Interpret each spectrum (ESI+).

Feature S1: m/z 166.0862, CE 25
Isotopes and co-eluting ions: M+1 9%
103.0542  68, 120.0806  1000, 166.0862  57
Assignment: The ion is C9H12NO2+. Class: Carboxylic acids and derivatives. Retention 6.7 min.
Fragment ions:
166.0862 precursor
120.0806 C8H10N+ (CH2O2 lost)
103.0542 C8H7+ (CH5NO2 lost)

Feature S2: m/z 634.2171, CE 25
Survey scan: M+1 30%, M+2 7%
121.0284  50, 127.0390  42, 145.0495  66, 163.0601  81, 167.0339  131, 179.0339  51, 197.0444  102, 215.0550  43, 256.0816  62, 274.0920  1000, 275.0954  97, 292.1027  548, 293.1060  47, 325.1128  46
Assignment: Glycan 3'-Sialyllactose, CC(=O)NC1C(O)CC(OC2C(O)C(CO)OC(OC3C(CO)OC(O)C(O)C3O)C2O)(C(=O)O)OC1C(O)C(O)CO or a close isomer (C23H39NO19, [M+H]+). Retention 2.7 min.
Fragment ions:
325.1128 C12H21O10+
292.1027 C11H18NO8+
274.0920 C11H16NO7+
256.0816 C11H14NO6+
215.0550 C9H11O6+
197.0444 C9H9O5+
179.0339 C9H7O4+
167.0339 C8H7O4+
163.0601 C6H11O5+
145.0495 C6H9O4+
127.0390 C6H7O3+
121.0284 C7H5O2+
Possible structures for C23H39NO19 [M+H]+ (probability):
0.15 Glycan 3'-Sialyllactose, CC(=O)NC1C(O)CC(OC2C(O)C(CO)OC(OC3C(CO)OC(O)C(O)C3O)C2O)(C(=O)O)OC1C(O)C(O)CO
0.07 3'-Sialyllactose, CC(=O)NC1C(O)CC(OC2C(O)C(CO)OC(OC(C(O)CO)C(O)C(O)C=O)C2O)(C(=O)O)OC1C(O)C(O)CO
0.06 Glycan 6'-Sialyllactose, CC(=O)NC1C(O)CC(OCC2OC(OC3C(CO)OC(O)C(O)C3O)C(O)C(O)C2O)(C(=O)O)OC1C(O)C(O)CO
0.03 CC(=O)NC1C(O)CC(OC2C(O)C(CO)OC(OC3C(O)C(O)OC(CO)C3O)C2O)(C(=O)O)OC1C(O)C(O)CO
0.03 CC(=O)NC1C(O)CC(OCC2OC(OC(C(O)CO)C(O)C(O)C=O)C(O)C(O)C2O)(C(=O)O)OC1C(O)C(O)CO
0.66 other

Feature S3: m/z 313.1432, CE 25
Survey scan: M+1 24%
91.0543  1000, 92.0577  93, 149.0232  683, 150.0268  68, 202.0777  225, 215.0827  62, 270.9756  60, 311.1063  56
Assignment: Benzyl butyl phthalate, CCCCOC(=O)c1ccccc1C(=O)OCc1ccccc1 or a close isomer (C19H20O4, [M+H]+). Class: Benzene and substituted derivatives. Retention 6.3 min.
Fragment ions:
149.0232 C8H5O3+
91.0543 C7H7+
Possible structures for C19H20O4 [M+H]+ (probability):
0.47 Benzyl butyl phthalate, CCCCOC(=O)c1ccccc1C(=O)OCc1ccccc1
0.53 other

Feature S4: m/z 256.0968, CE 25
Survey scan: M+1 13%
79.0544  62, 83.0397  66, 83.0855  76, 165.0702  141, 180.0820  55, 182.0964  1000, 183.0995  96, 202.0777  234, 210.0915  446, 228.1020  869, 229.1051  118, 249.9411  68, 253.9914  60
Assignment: Ion C15H14NO3+, likely [M+H]+ of C15H13NO3; structure open. Retention 6.2 min.
Fragment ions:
228.1020 C14H14NO2+ (CO lost)
210.0915 C14H12NO+ (CH2O2 lost)
182.0964 C13H12N+ (C2H2O3 lost)
165.0702 C13H9+ (C2H5NO3 lost)
79.0544 C6H7+
Possible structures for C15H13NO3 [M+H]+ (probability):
0.18 O=Cc1ccc2n1C(Cc1ccccc1)C(=O)OC2
0.82 other

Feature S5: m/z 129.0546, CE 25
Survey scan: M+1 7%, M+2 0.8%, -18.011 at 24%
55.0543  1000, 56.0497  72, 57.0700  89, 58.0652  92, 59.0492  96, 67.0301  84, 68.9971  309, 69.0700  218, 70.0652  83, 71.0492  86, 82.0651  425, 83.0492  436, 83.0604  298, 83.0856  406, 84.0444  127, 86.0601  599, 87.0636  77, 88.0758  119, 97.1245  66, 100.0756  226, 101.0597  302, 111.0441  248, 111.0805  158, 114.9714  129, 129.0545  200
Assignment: The ion is C6H9O3+. May be an in-source fragment. Retention 4.3 min.
Fragment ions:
129.0545 precursor
111.0441 C6H7O2+ (H2O lost)
101.0597 C5H9O2+ (CO lost)
83.0492 C5H7O+ (CH2O2 lost)
71.0492 C4H7O+ (C2H2O2 lost)
68.9971 C3HO2+ (C3H8O lost)
59.0492 C3H7O+ (C3H2O2 lost)
57.0700 C4H9+ (C2O3 lost)
55.0543 C4H7+ (C2H2O3 lost)

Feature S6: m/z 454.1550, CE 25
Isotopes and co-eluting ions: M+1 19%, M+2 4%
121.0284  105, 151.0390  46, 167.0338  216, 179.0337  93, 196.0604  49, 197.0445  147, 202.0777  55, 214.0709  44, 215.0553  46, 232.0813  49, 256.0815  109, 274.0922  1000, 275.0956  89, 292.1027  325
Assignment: The ion is C17H28NO13+. Class: Organooxygen compounds. Retention 2.9 min.
Fragment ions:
292.1027 C11H18NO8+
274.0922 C11H16NO7+
256.0815 C11H14NO6+
232.0813 C9H14NO6+
215.0553 C9H11O6+
214.0709 C9H12NO5+
197.0445 C9H9O5+
196.0604 C9H10NO4+
179.0337 C9H7O4+
167.0338 C8H7O4+
151.0390 C8H7O3+
121.0284 C7H5O2+

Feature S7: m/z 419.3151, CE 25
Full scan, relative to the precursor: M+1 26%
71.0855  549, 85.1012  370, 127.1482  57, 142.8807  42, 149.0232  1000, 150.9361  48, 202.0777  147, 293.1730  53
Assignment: The ion is C26H43O4+. Class: Benzene and substituted derivatives. Retention 3.5 min.
Fragment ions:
149.0232 C8H5O3+
127.1482 C9H19+
85.1012 C6H13+
71.0855 C5H11+

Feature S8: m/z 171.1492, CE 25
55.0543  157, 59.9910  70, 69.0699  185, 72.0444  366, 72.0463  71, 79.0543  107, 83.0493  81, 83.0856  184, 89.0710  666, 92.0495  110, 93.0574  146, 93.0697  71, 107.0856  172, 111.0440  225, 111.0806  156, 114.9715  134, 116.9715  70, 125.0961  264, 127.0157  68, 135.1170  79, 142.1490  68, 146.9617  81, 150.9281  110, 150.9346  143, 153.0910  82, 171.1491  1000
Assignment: The ion is C9H19N2O+. Retention 2.2 min.
Fragment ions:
171.1491 precursor
125.0961 C8H13O+ (CH6N2 lost)
111.0806 C7H11O+ (C2H8N2 lost)
107.0856 C8H11+ (CH8N2O lost)
93.0697 C7H9+ (C2H10N2O lost)
93.0574 C6H7N+•
92.0495 C6H6N+ (C3H13NO lost)
89.0710 C3H9N2O+ (C6H10 lost)
83.0856 C6H11+ (C3H8N2O lost)
83.0493 C5H7O+ (C4H12N2 lost)
79.0543 C6H7+ (C3H12N2O lost)
72.0444 C3H6NO+ (C6H13N lost)
69.0699 C5H9+
55.0543 C4H7+

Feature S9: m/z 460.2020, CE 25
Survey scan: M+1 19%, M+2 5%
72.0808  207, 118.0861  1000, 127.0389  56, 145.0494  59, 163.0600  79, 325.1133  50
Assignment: Precursor ion composition C17H34NO13+; no structure assigned. Retention 2.0 min.
Fragment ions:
325.1133 C12H21O10+
163.0600 C6H11O5+
145.0494 C6H9O4+
127.0389 C6H7O3+

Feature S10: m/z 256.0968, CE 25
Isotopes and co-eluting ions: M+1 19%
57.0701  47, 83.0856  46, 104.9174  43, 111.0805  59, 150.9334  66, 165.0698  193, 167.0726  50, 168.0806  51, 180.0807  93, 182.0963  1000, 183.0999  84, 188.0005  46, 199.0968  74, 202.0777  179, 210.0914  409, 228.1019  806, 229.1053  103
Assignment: Ion C15H14NO3+, likely [M+H]+ of C15H13NO3; structure open. Retention 5.1 min.
Fragment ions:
228.1019 C14H14NO2+ (CO lost)
210.0914 C14H12NO+ (CH2O2 lost)
182.0963 C13H12N+ (C2H2O3 lost)
180.0807 C13H10N+ (C2H4O3 lost)
168.0806 C12H10N+ (C3H4O3 lost)
165.0698 C13H9+ (C2H5NO3 lost)
Possible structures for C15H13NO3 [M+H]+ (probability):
0.18 O=Cc1ccc2n1C(Cc1ccccc1)C(=O)OC2
0.82 other

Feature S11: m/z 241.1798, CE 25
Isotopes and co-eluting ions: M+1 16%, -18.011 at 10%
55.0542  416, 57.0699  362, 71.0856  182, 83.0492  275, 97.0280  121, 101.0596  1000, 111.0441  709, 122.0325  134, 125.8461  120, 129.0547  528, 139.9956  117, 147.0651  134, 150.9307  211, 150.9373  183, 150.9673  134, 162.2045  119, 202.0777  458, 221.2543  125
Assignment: The ion is C14H25O3+. Retention 2.3 min.
Fragment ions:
129.0547 C6H9O3+
111.0441 C6H7O2+
101.0596 C5H9O2+
97.0280 C5H5O2+
83.0492 C5H7O+
71.0856 C5H11+
57.0699 C4H9+
55.0542 C4H7+

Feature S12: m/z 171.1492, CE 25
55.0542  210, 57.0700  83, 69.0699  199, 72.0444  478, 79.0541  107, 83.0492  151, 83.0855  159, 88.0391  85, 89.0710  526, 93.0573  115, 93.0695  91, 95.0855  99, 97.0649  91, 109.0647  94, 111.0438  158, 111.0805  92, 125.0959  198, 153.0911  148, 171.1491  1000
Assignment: Ion C9H19N2O+, likely [M+H]+ of C9H18N2O; structure open. Retention 4.4 min.
Fragment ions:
171.1491 precursor
125.0959 C8H13O+ (CH6N2 lost)
111.0805 C7H11O+ (C2H8N2 lost)
97.0649 C6H9O+ (C3H10N2 lost)
95.0855 C7H11+ (C2H8N2O lost)
93.0695 C7H9+ (C2H10N2O lost)
93.0573 C6H7N+•
89.0710 C3H9N2O+ (C6H10 lost)
83.0855 C6H11+ (C3H8N2O lost)
83.0492 C5H7O+ (C4H12N2 lost)
79.0541 C6H7+ (C3H12N2O lost)
72.0444 C3H6NO+ (C6H13N lost)
69.0699 C5H9+
57.0700 C4H9+
55.0542 C4H7+
Possible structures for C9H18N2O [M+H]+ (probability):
0.31 3-Cyclohexyl-1,1-dimethylurea, CN(C)C(=O)NC1CCCCC1
0.69 other

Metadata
Organism or sample type: Homo sapiens
Acquired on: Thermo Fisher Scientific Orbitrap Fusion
Material: breast milk
Extract: methanol
Clinical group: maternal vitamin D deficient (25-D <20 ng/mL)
This injection: sample source: Maternal Breast Milk MS Ionization; vitamin d status: Low; chromatography: Reversed phase; Phenomenex Luna C18 (100 mm x 1 mm, 3-micron, 100 angstrom Pore)
Data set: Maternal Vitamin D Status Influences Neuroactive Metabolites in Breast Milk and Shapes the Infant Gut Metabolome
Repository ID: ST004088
